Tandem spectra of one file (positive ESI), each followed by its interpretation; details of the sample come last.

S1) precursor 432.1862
69.0342  24
85.0289  58 (C4H5O2+)
143.0854  31
147.0439  98 (C9H7O2+)
151.0388  45 (C8H7O3+)
160.0518  23
161.0595  42 (C10H9O2+)
161.0959  64 (C11H13O+)
174.0673  74
179.0334  35
189.0908  1000 (C12H13O2+)
190.0942  39
217.0857  135 (C13H13O3+)
235.0962  310 (C13H15O4+)
Annotation: C19H30NO10+; most likely C19H26O10 as [M+NH4]+. No structure assigned. (p = 0.98). Collision energy 27.5.

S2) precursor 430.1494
79.0548  456 (C6H7+)
86.0969  428 (C5H12N+)
95.0495  258 (C6H7O+)
122.0602  562 (C7H8NO+)
123.0440  436 (C7H7O2+)
142.0650  334 (C10H8N+)
156.0806  219 (C11H10N+)
170.0599  1000 (C11H8NO+)
184.0757  450 (C12H10NO+)
188.0705  865 (C11H10NO2+)
212.0706  512 (C13H10NO2+)
244.1115  356 (C18H14N+)
254.0962  210 (C19H12N+)
272.1071  340 (C19H14NO+)
Annotation: Level 4: C22H24NO8+. Collision energy 27.5.

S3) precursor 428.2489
55.0187  85 (C3H3O+)
57.0343  153 (C3H5O+)
61.0292  144 (C2H5O2+)
69.0342  302 (C4H5O+)
73.0291  660 (C3H5O2+)
85.0289  1000 (C4H5O2+)
97.0288  533 (C5H5O2+)
109.0287  79 (C6H5O2+)
115.0391  242 (C5H7O3+)
127.0390  306 (C6H7O3+)
133.0494  381 (C5H9O4+)
145.0494  456 (C6H9O4+)
163.0601  266 (C6H11O5+)
259.0811  120
Annotation: C18H38NO10+; most likely C18H34O10 as [M+NH4]+. No structure assigned. (p = 1.00). Collision energy 27.5.
Ranked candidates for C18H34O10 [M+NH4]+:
CCCCCCCOC1OC(COC2OCC(O)C(O)C2O)C(O)C(O)C1O (in silico): 0.20
other: 0.80

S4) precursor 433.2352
67.0551  688 (C5H7+)
79.0549  327 (C6H7+)
81.0706  715 (C6H9+)
91.0548  208 (C7H7+)
93.0704  544 (C7H9+)
95.0860  518 (C7H11+)
98.9846  1000 (H4O4P+)
107.0859  349 (C8H11+)
109.1015  268 (C8H13+)
121.1014  286 (C9H13+)
173.0208  195 (C3H10O6P+)
243.2111  189 (C18H27+)
261.2213  606 (C18H29O+)
335.2578  979 (C21H35O3+)
Annotation: C21H38O7P+; most likely C21H37O7P as [M+H]+. No structure assigned. (p = 0.92). Collision energy 27.5.

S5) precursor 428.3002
55.0550  214 (C4H7+)
60.0452  336
67.0549  382 (C5H7+)
69.0706  366 (C5H9+)
79.0547  206 (C6H7+)
81.0704  1000 (C6H9+)
93.0703  352 (C7H9+)
95.0859  813 (C7H11+)
106.0501  651
107.0858  451 (C8H11+)
109.1014  539 (C8H13+)
121.1012  338 (C9H13+)
123.1168  278 (C9H15+)
135.1166  211 (C10H15+)
Annotation: The ion is C23H42NO6+. Class: Fatty Acyls. (p = 0.99). Collision energy 27.5.

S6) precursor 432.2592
67.0549  64 (C5H7+)
79.0549  81 (C6H7+)
81.0703  68 (C6H9+)
84.0449  1000 (C4H6NO+)
91.0546  72 (C7H7+)
93.0702  92 (C7H9+)
102.0553  464 (C4H8NO2+)
107.0859  63 (C8H11+)
121.1015  90 (C9H13+)
130.0498  456 (C5H8NO3+)
148.0601  249 (C5H10NO4+)
249.1847  278 (C16H25O2+)
350.2316  122 (C20H32NO4+)
396.2386  134 (C21H34NO6+)
Annotation: C21H38NO8+; most likely C21H37NO8 as [M+H]+. No structure assigned. (p = 1.00). Collision energy 27.5.
Ranked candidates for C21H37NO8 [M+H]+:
O=C(O)CCCCCCC(O)CCCCCCCC(=O)NC(CCC(=O)O)C(=O)O (in silico): 0.08
O=C(O)CCCCCCCC(O)CCCCCCC(=O)NC(CCC(=O)O)C(=O)O (in silico): 0.03
other: 0.89

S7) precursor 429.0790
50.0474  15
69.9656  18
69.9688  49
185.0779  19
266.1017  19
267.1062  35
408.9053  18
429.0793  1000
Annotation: Unassigned. Collision energy 27.5.

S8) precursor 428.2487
57.0343  223 (C3H5O+)
61.0292  94 (C2H5O2+)
69.0342  285 (C4H5O+)
73.0291  427 (C3H5O2+)
81.0341  65 (C5H5O+)
85.0290  1000 (C4H5O2+)
87.0446  381 (C4H7O2+)
97.0288  444 (C5H5O2+)
109.0288  73 (C6H5O2+)
115.0391  316 (C5H7O3+)
127.0389  311 (C6H7O3+)
133.0497  93 (C5H9O4+)
145.0494  508 (C6H9O4+)
163.0598  206 (C6H11O5+)
Annotation: C18H38NO10+; most likely C18H34O10 as [M+NH4]+. No structure assigned. (p = 1.00). Collision energy 27.5.
Ranked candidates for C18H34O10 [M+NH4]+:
CCCCCCCOC1OC(COC2OCC(O)C(O)C2O)C(O)C(O)C1O (in silico): 0.20
other: 0.80

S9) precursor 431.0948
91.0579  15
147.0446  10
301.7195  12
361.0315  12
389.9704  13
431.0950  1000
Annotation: Unknown. Collision energy 27.5.

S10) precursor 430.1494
129.0699  236 (C10H9+)
133.0284  1000 (C8H5O2+)
157.0647  216 (C11H9O+)
165.0546  208 (C9H9O3+)
173.0597  199 (C11H9O2+)
183.0437  221 (C12H7O2+)
184.0517  187 (C12H8O2+•)
201.0548  206 (C12H9O3+)
229.0491  317 (C13H9O4+)
289.0857  368 (C19H13O3+)
317.0804  442 (C20H13O4+)
335.0908  273 (C20H15O5+)
363.0858  200 (C21H15O6+)
381.0962  281 (C21H17O7+)
Annotation: Tentative composition C22H24NO8+. (p = 0.82). Collision energy 27.5.

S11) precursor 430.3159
55.0550  47 (C4H7+)
58.0659  92 (C3H8N+)
67.0549  120 (C5H7+)
69.0342  96 (C4H5O+)
79.0547  45 (C6H7+)
81.0704  107 (C6H9+)
85.0289  137 (C4H5O2+)
93.0703  53 (C7H9+)
95.0859  99 (C7H11+)
97.0287  55 (C5H5O2+)
109.1013  48 (C8H13+)
250.2526  227 (C17H32N+)
268.2630  714 (C17H34NO+)
430.3156  1000 (C23H44NO6+ (precursor))
Annotation: The ion is C23H44NO6+. (p = 0.98). Collision energy 27.5.

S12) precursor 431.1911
69.0343  64 (C4H5O+)
81.0705  105 (C6H9+)
85.0290  107 (C4H5O2+)
95.0859  72 (C7H11+)
107.0859  80 (C8H11+)
109.1017  79 (C8H13+)
121.1013  140 (C9H13+)
123.1170  63 (C9H15+)
127.0389  75 (C6H7O3+)
137.0961  81 (C9H13O+)
137.1324  52 (C10H17+)
139.1117  119 (C9H15O+)
165.1274  62 (C11H17O+)
183.1379  1000 (C11H19O2+)
Annotation: C20H31O10+; most likely C20H30O10 as [M+H]+. No structure assigned. (p = 0.90). Collision energy 27.5.

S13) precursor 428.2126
57.0343  201 (C3H5O+)
61.0292  151 (C2H5O2+)
69.0342  327 (C4H5O+)
71.0863  102 (C5H11+)
73.0291  1000 (C3H5O2+)
85.0290  740 (C4H5O2+)
97.0288  587 (C5H5O2+)
99.0444  368 (C5H7O2+)
115.0392  359 (C5H7O3+)
127.0391  258 (C6H7O3+)
133.0495  437 (C5H9O4+)
145.0495  391 (C6H9O4+)
152.0706  373 (C8H10NO2+)
163.0600  125 (C6H11O5+)
Annotation: The ion is C17H34NO11+. (p = 0.99). Collision energy 27.5.

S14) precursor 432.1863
72.0814  56
85.0290  75 (C4H5O2+)
86.0972  40
127.0392  29
147.0440  86 (C9H7O2+)
151.0387  45 (C8H7O3+)
161.0595  33
161.0959  52 (C11H13O+)
174.0670  70
179.0341  36
189.0908  1000 (C12H13O2+)
190.0935  44
217.0860  129 (C13H13O3+)
235.0961  337 (C13H15O4+)
Annotation: The ion is C19H30NO10+. (p = 0.98). Collision energy 27.5.

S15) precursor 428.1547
69.0342  161 (C4H5O+)
85.0289  406 (C4H5O2+)
97.0288  111 (C5H5O2+)
103.0546  273 (C8H7+)
127.0390  115 (C6H7O3+)
129.0699  90 (C10H9+)
148.0755  307 (C9H10NO+)
157.0647  150 (C11H9O+)
185.0595  178 (C12H9O2+)
202.0860  128 (C12H12NO2+)
203.0700  191 (C12H11O3+)
230.0810  94 (C13H12NO3+)
410.1439  219 (C19H24NO9+)
428.1545  1000 (C19H26NO10+ (precursor))
Annotation: The ion is C19H26NO10+. (p = 0.93). Collision energy 27.5.

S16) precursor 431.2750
83.0610  285 (C4H7N2+)
84.0450  1000 (C4H6NO+)
93.0703  159 (C7H9+)
101.0712  150 (C4H9N2O+)
102.0552  117 (C4H8NO2+)
121.1014  170 (C9H13+)
129.0659  426 (C5H9N2O2+)
130.0499  794 (C5H8NO3+)
147.0762  334 (C5H11N2O3+)
249.1845  303 (C16H25O2+)
266.2111  175 (C16H28NO2+)
377.2431  308 (C21H33N2O4+)
395.2525  148
413.2632  127 (C21H37N2O6+)
Annotation: C21H39N2O7+; most likely C21H38N2O7 as [M+H]+. No structure assigned. Class: Carboxylic acids and derivatives. (p = 0.99). Collision energy 27.5.

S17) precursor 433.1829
81.0705  81 (C6H9+)
93.0705  62 (C7H9+)
95.0859  48 (C7H11+)
119.0857  43 (C9H11+)
137.0601  43 (C8H9O2+)
137.0957  45 (C9H13O+)
193.1225  73 (C12H17O2+)
211.1332  62 (C12H19O3+)
271.0599  263
327.1570  109 (C18H24NaO4+)
355.1507  59 (C19H24NaO5+)
415.1724  1000 (C21H28NaO7+)
416.1751  59
433.1834  822 (C21H30NaO8+ (precursor))
Annotation: The ion is C21H30NaO8+. (p = 0.90). Collision energy 27.5.

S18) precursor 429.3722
57.0707  205 (C4H9+)
71.0862  122 (C5H11+)
95.0858  84 (C7H11+)
107.0857  87 (C8H11+)
109.1012  86 (C8H13+)
135.0804  90 (C9H11O+)
137.0958  182 (C9H13O+)
149.0959  143 (C10H13O+)
163.1118  212 (C11H15O+)
165.0908  1000 (C10H13O2+)
177.0906  114 (C11H13O2+)
191.1064  113 (C12H15O2+)
205.1222  97 (C13H17O2+)
429.3719  297 (C29H49O2+ (precursor))
Annotation: The ion is C29H49O2+. Class: Prenol lipids. (p = 0.98). Collision energy 27.5.

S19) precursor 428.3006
55.0550  244 (C4H7+)
60.0452  340
67.0550  415 (C5H7+)
69.0706  407 (C5H9+)
81.0705  1000 (C6H9+)
93.0704  419 (C7H9+)
95.0860  823 (C7H11+)
106.0502  718
107.0858  441 (C8H11+)
109.1014  513 (C8H13+)
121.1014  379 (C9H13+)
123.1169  303 (C9H15+)
135.1169  227 (C10H15+)
149.1327  228 (C11H17+)
Annotation: The ion is C23H42NO6+. Class: Fatty Acyls. (p = 0.99). Collision energy 27.5.

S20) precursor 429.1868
69.0343  52 (C4H5O+)
71.0499  167 (C4H7O+)
73.0292  69 (C3H5O2+)
79.0549  82 (C6H7+)
85.0290  78 (C4H5O2+)
97.0291  59 (C5H5O2+)
99.0445  797 (C5H7O2+)
106.0654  77 (C7H8N+)
107.0493  141 (C7H7O+)
117.0550  53 (C5H9O3+)
134.0604  72 (C8H8NO+)
135.0443  78 (C8H7O2+)
152.0706  1000 (C8H10NO2+)
412.1598  151 (C19H26NO9+)
Annotation: Tentative composition C19H29N2O9+. (p = 0.59). Collision energy 27.5.

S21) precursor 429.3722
57.0707  156 (C4H9+)
71.0863  118 (C5H11+)
81.0703  58 (C6H9+)
85.1018  59 (C6H13+)
95.0859  70 (C7H11+)
135.0807  57 (C9H11O+)
149.0959  113 (C10H13O+)
163.1114  164 (C11H15O+)
165.0909  1000 (C10H13O2+)
175.1117  58 (C12H15O+)
177.0904  92 (C11H13O2+)
191.1064  76 (C12H15O2+)
205.1220  113 (C13H17O2+)
429.3714  376 (C29H49O2+ (precursor))
Annotation: The ion is C29H49O2+. Class: Prenol lipids. (p = 0.98). Collision energy 27.5.
Ranked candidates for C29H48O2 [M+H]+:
Cc1c(C)c2c(c(C)c1O)CCC(C)(C=CCC(C)CCCC(C)CCCC(C)C)O2: 0.26
other: 0.74

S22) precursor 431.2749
81.0705  102 (C6H9+)
83.0609  291 (C4H7N2+)
84.0450  1000 (C4H6NO+)
93.0704  129 (C7H9+)
101.0713  127 (C4H9N2O+)
121.1015  130 (C9H13+)
129.0658  393 (C5H9N2O2+)
130.0499  762 (C5H8NO3+)
147.0762  254 (C5H11N2O3+)
249.1848  304 (C16H25O2+)
266.2110  170 (C16H28NO2+)
284.2227  105 (C16H30NO3+)
377.2434  226 (C21H33N2O4+)
395.2529  109 (C21H35N2O5+)
Annotation: C21H39N2O7+; most likely C21H38N2O7 as [M+H]+. No structure assigned. Class: Carboxylic acids and derivatives. (p = 0.99). Collision energy 27.5.

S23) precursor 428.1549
85.0289  58 (C4H5O2+)
91.0548  25
103.0545  649 (C8H7+)
105.0702  56 (C8H9+)
118.0654  72 (C8H8N+)
120.0807  29
127.0390  20
130.0649  39
131.0491  198 (C9H7O+)
148.0755  1000 (C9H10NO+)
149.0789  23
185.0591  24
410.1434  79 (C19H24NO9+)
428.1547  544 (C19H26NO10+ (precursor))
Annotation: Tentative composition C19H26NO10+. (p = 0.68). Collision energy 27.5.

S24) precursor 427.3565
55.0549  123 (C4H7+)
57.0706  87 (C4H9+)
69.0705  351 (C5H9+)
81.0705  91 (C6H9+)
83.0860  149 (C6H11+)
95.0857  95 (C7H11+)
109.1014  113 (C8H13+)
137.0961  98 (C9H13O+)
163.1118  106 (C11H15O+)
165.0909  1000 (C10H13O2+)
177.0913  97 (C11H13O2+)
203.1063  101 (C13H15O2+)
205.1222  93 (C13H17O2+)
427.3569  125 (C29H47O2+ (precursor))
Annotation: C29H47O2+; most likely C29H46O2 as [M+H]+. No structure assigned. (p = 0.85). Collision energy 27.5.
Ranked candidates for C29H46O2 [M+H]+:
CC(C)=CCCC(C)=CCCC(C)CCCC1(C)CCc2c(C)c(O)c(C)c(C)c2O1: 0.49
other: 0.51

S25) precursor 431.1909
69.0342  96 (C4H5O+)
69.0706  103 (C5H9+)
81.0340  40 (C5H5O+)
81.0705  182 (C6H9+)
85.0289  94 (C4H5O2+)
99.0808  114 (C6H11O+)
121.1013  89 (C9H13+)
123.1167  42 (C9H15+)
125.0962  65 (C8H13O+)
127.0390  52 (C6H7O3+)
139.1116  72 (C9H15O+)
165.1275  47 (C11H17O+)
183.1378  1000 (C11H19O2+)
431.1850  65
Annotation: C20H31O10+; most likely C20H30O10 as [M+H]+. No structure assigned. (p = 0.90). Collision energy 27.5.

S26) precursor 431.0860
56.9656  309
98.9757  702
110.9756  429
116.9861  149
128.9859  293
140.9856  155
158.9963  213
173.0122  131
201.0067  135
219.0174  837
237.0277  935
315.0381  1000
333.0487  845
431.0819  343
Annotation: No confident match or formula. Collision energy 27.5.

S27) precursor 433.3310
55.0550  356 (C4H7+)
67.0549  215 (C5H7+)
69.0706  475 (C5H9+)
81.0705  435 (C6H9+)
83.0499  186 (C5H7O+)
83.0861  254 (C6H11+)
93.0703  167 (C7H9+)
95.0859  493 (C7H11+)
109.1014  196 (C8H13+)
125.0597  333 (C7H9O2+)
139.0389  393 (C7H7O3+)
153.0545  343 (C8H9O3+)
415.3199  1000 (C27H43O3+)
433.3309  545 (C27H45O4+ (precursor))
Annotation: The ion is C27H45O4+. (p = 0.97). Collision energy 27.5.

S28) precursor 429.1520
97.0290  12
137.0960  13
165.0907  20
187.0364  11
189.0522  55 (C9H10NaO3+)
201.0537  12
218.0543  10
219.0625  120 (C10H12NaO4+)
234.0860  1000 (C11H15NaO4+•)
235.0930  109
398.1298  15
399.1409  49 (C20H24NaO7+)
429.1519  960 (C21H26NaO8+ (precursor))
Annotation: C21H26NaO8+; most likely C21H26O8 as [M+Na]+. No structure assigned. (p = 0.95). Collision energy 27.5.

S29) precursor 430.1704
53.0394  113 (C4H5+)
69.0342  319 (C4H5O+)
73.0290  118 (C3H5O2+)
81.0340  346 (C5H5O+)
85.0289  1000 (C4H5O2+)
87.0081  379 (C3H3O3+)
97.0288  391 (C5H5O2+)
99.0445  183 (C5H7O2+)
105.0185  303 (C3H5O4+)
109.0286  377 (C6H5O2+)
127.0389  779 (C6H7O3+)
145.0493  402 (C6H9O4+)
159.0287  295 (C6H7O5+)
231.0497  149 (C9H11O7+)
Annotation: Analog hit: a known compound | Cc1cc(OC2OC(COC(=O)CC(=O)O)C(O)C(O)C2O)c(C(C)C)cc1O | [M+NH4]+ | delta -2.0157 | -H2. (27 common, 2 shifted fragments) So [M+NH4]+ of C19H24O10. Collision energy 27.5.

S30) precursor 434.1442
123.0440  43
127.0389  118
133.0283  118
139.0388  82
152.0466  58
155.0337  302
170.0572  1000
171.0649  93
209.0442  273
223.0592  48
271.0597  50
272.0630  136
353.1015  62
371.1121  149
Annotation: Not annotated. Collision energy 27.5.

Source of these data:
Organism listed for the study: Clematis chinensis
Acquired on: Q Exactive
Study: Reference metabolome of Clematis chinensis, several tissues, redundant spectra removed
